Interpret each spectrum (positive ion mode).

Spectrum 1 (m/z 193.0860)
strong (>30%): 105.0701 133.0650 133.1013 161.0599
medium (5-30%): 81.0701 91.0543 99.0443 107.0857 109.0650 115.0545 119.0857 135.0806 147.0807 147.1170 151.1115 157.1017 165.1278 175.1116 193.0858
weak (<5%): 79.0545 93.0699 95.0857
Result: Ion formula C11H13O3+; adduct and structure open. Confidence 1.00. tR 2.5 min.
Annotated peaks: m/z 79.0545 C6H7+; m/z 81.0701 C6H9+; m/z 91.0543 C7H7+; m/z 93.0699 C7H9+; m/z 95.0857 C7H11+ loss of C4H2O3; m/z 99.0443 C5H7O2+ loss of C6H6O; m/z 105.0701 C8H9+ loss of C3H4O3; m/z 107.0857 C8H11+ loss of C3H2O3; m/z 109.0650 C7H9O+ loss of C4H4O2; m/z 115.0545 C9H7+ loss of C2H6O3; m/z 119.0857 C9H11+ loss of C2H2O3; m/z 133.0650 C9H9O+ loss of C2H4O2; m/z 135.0806 C9H11O+ loss of C2H2O2; m/z 147.0807 C10H11O+ loss of CH2O2; m/z 161.0599 C10H9O2+ loss of CH4O; m/z 193.0858 C11H13O3+ precursor

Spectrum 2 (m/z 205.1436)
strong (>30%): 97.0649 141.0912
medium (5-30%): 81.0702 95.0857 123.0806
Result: Ion C10H21O4+, likely [M+H]+ of C10H20O4; structure open. Confidence 0.99. tR 2.6 min.
Annotated peaks: m/z 81.0702 C6H9+; m/z 95.0857 C7H11+; m/z 97.0649 C6H9O+; m/z 141.0912 C8H13O2+ loss of C2H8O2

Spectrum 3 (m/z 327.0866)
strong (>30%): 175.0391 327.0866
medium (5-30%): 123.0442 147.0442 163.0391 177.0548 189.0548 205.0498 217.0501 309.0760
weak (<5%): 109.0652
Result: Ion formula C18H15O6+; adduct and structure open. Likely class: Flavonoids. Confidence 1.00. tR 2.6 min.
Annotated peaks: m/z 109.0652 C7H9O+; m/z 123.0442 C7H7O2+; m/z 147.0442 C9H7O2+; m/z 163.0391 C9H7O3+; m/z 175.0391 C10H7O3+; m/z 177.0548 C10H9O3+; m/z 189.0548 C11H9O3+; m/z 205.0498 C11H9O4+; m/z 217.0501 C12H9O4+; m/z 309.0760 C18H13O5+ loss of H2O; m/z 327.0866 C18H15O6+ precursor

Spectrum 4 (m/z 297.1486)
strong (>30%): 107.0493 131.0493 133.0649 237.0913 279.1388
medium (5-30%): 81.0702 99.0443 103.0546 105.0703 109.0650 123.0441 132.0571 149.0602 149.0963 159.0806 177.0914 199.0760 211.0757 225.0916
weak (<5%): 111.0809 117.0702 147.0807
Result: Ion formula C19H21O3+; adduct and structure open. Confidence 1.00. tR 2.5 min.
Annotated peaks: m/z 81.0702 C6H9+; m/z 99.0443 C5H7O2+; m/z 103.0546 C8H7+; m/z 105.0703 C8H9+; m/z 107.0493 C7H7O+; m/z 109.0650 C7H9O+; m/z 111.0809 C7H11O+; m/z 117.0702 C9H9+; m/z 123.0441 C7H7O2+; m/z 131.0493 C9H7O+; m/z 132.0571 C9H8O+•; m/z 133.0649 C9H9O+; m/z 147.0807 C10H11O+; m/z 149.0602 C9H9O2+; m/z 149.0963 C10H13O+; m/z 159.0806 C11H11O+; m/z 177.0914 C11H13O2+; m/z 199.0760 C13H11O2+ loss of C6H10O; m/z 211.0757 C14H11O2+ loss of C5H10O; m/z 225.0916 C15H13O2+ loss of C4H8O; m/z 237.0913 C16H13O2+ loss of C3H8O; m/z 279.1388 C19H19O2+ loss of H2O

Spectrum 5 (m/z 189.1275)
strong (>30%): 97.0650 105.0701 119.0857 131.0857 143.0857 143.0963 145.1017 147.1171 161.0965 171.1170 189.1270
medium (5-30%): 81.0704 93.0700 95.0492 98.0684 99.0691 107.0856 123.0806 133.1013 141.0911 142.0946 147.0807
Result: Ion formula C13H17O+; adduct and structure open. Confidence 1.00. tR 2.6 min.
Annotated peaks: m/z 81.0704 C6H9+; m/z 93.0700 C7H9+ loss of C6H8O; m/z 95.0492 C6H7O+ loss of C7H10; m/z 97.0650 C6H9O+ loss of C7H8; m/z 105.0701 C8H9+ loss of C5H8O; m/z 107.0856 C8H11+ loss of C5H6O; m/z 119.0857 C9H11+ loss of C4H6O; m/z 131.0857 C10H11+ loss of C3H6O; m/z 133.1013 C10H13+ loss of C3H4O; m/z 143.0857 C11H11+ loss of C2H6O; m/z 145.1017 C11H13+ loss of C2H4O; m/z 147.0807 C10H11O+ loss of C3H6; m/z 147.1171 C11H15+ loss of C2H2O; m/z 161.0965 C11H13O+ loss of C2H4; m/z 171.1170 C13H15+ loss of H2O; m/z 189.1270 C13H17O+ precursor

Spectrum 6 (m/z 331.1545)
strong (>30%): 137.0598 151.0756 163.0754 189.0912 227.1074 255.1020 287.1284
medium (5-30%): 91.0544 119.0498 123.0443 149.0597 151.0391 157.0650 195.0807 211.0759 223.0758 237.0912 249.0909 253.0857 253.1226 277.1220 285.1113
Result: Ion formula C19H23O5+; adduct and structure open. Confidence 1.00. tR 2.6 min.
Annotated peaks: m/z 91.0544 C7H7+; m/z 119.0498 C8H7O+; m/z 123.0443 C7H7O2+; m/z 137.0598 C8H9O2+; m/z 149.0597 C9H9O2+; m/z 151.0391 C8H7O3+; m/z 151.0756 C9H11O2+; m/z 157.0650 C11H9O+; m/z 163.0754 C10H11O2+; m/z 189.0912 C12H13O2+; m/z 195.0807 C14H11O+; m/z 211.0759 C14H11O2+; m/z 227.1074 C15H15O2+; m/z 237.0912 C16H13O2+ loss of C3H10O3; m/z 249.0909 C17H13O2+ loss of C2H10O3; m/z 253.0857 C16H13O3+ loss of C3H10O2; m/z 253.1226 C17H17O2+ loss of C2H6O3; m/z 255.1020 C16H15O3+ loss of C3H8O2; m/z 277.1220 C19H17O2+ loss of 3 H2O; m/z 287.1284 C17H19O4+ loss of C2H4O

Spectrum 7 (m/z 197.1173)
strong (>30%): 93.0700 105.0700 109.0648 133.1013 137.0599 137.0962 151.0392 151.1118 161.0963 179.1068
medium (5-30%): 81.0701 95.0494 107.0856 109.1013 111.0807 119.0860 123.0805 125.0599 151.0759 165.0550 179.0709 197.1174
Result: Ion formula C11H17O3+; adduct and structure open. Confidence 1.00. tR 2.5 min.
Annotated peaks: m/z 81.0701 C6H9+; m/z 93.0700 C7H9+; m/z 95.0494 C6H7O+; m/z 105.0700 C8H9+ loss of C3H8O3; m/z 107.0856 C8H11+ loss of C3H6O3; m/z 109.0648 C7H9O+ loss of C4H8O2; m/z 109.1013 C8H13+ loss of C3H4O3; m/z 111.0807 C7H11O+ loss of C4H6O2; m/z 119.0860 C9H11+ loss of C2H6O3; m/z 125.0599 C7H9O2+ loss of C4H8O; m/z 133.1013 C10H13+ loss of CH2O2 + H2O; m/z 137.0599 C8H9O2+ loss of C3H8O; m/z 137.0962 C9H13O+ loss of C2H4O2; m/z 151.0759 C9H11O2+ loss of C2H6O; m/z 151.1118 C10H15O+ loss of CH2O2; m/z 161.0963 C11H13O+ loss of 2 H2O; m/z 179.1068 C11H15O2+ loss of H2O; m/z 197.1174 C11H17O3+ precursor

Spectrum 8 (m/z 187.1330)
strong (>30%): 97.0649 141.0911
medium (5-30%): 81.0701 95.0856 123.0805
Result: Ion formula C10H19O3+; adduct and structure open. Confidence 1.00. tR 2.6 min.
Annotated peaks: m/z 81.0701 C6H9+; m/z 95.0856 C7H11+ loss of C3H8O3; m/z 97.0649 C6H9O+ loss of C4H10O2; m/z 141.0911 C8H13O2+ loss of C2H6O

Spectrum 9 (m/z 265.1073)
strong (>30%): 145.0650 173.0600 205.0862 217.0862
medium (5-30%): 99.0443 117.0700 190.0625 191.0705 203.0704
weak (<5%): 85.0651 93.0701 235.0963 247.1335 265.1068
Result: Ion formula C14H17O5+; adduct and structure open. Confidence 1.00. tR 2.6 min.
Annotated peaks: m/z 85.0651 C5H9O+; m/z 93.0701 C7H9+; m/z 99.0443 C5H7O2+; m/z 117.0700 C9H9+; m/z 145.0650 C10H9O+; m/z 173.0600 C11H9O2+ loss of C3H8O3; m/z 190.0625 C11H10O3+•; m/z 191.0705 C11H11O3+ loss of C3H6O2; m/z 203.0704 C12H11O3+ loss of C2H6O2; m/z 205.0862 C12H13O3+ loss of C2H4O2; m/z 217.0862 C13H13O3+ loss of CH4O2; m/z 235.0963 C13H15O4+ loss of CH2O; m/z 265.1068 C14H17O5+ precursor

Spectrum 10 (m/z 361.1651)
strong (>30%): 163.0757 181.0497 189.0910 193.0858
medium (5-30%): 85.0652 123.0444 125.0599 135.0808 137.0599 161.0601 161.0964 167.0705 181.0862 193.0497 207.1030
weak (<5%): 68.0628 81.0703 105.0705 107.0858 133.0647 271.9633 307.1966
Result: Ion formula C20H25O6+; adduct and structure open. Confidence 1.00. tR 2.6 min.
Annotated peaks: m/z 81.0703 C6H9+; m/z 85.0652 C5H9O+; m/z 105.0705 C8H9+; m/z 107.0858 C8H11+; m/z 123.0444 C7H7O2+; m/z 125.0599 C7H9O2+; m/z 133.0647 C9H9O+; m/z 135.0808 C9H11O+; m/z 137.0599 C8H9O2+; m/z 161.0601 C10H9O2+; m/z 161.0964 C11H13O+; m/z 163.0757 C10H11O2+; m/z 167.0705 C9H11O3+; m/z 181.0497 C9H9O4+; m/z 181.0862 C10H13O3+; m/z 189.0910 C12H13O2+; m/z 193.0497 C10H9O4+; m/z 193.0858 C11H13O3+

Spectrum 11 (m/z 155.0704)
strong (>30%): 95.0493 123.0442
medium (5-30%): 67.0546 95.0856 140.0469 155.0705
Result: Ion formula C8H11O3+; adduct and structure open. Confidence 1.00. tR 2.6 min.
Annotated peaks: m/z 67.0546 C5H7+ loss of C3H4O3; m/z 95.0493 C6H7O+ loss of C2H4O2; m/z 123.0442 C7H7O2+ loss of CH4O; m/z 140.0469 C7H8O3+•; m/z 155.0705 C8H11O3+ precursor

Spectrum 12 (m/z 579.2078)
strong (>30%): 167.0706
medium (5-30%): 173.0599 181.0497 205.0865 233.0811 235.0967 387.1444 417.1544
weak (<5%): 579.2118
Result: Ion formula C28H35O13+; adduct and structure open. Likely class: Lignan glycosides. Confidence 1.00. tR 2.6 min.
Annotated peaks: m/z 167.0706 C9H11O3+; m/z 173.0599 C11H9O2+; m/z 181.0497 C9H9O4+; m/z 205.0865 C12H13O3+; m/z 233.0811 C13H13O4+; m/z 235.0967 C13H15O4+; m/z 387.1444 C21H23O7+; m/z 417.1544 C22H25O8+; m/z 579.2118 C28H35O13+ precursor

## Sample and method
Organism: Homo sapiens
Instrument: Q Exactive
Sample metadata: material: skin swab
Dataset: Pharm vs Control Skin study
MassIVE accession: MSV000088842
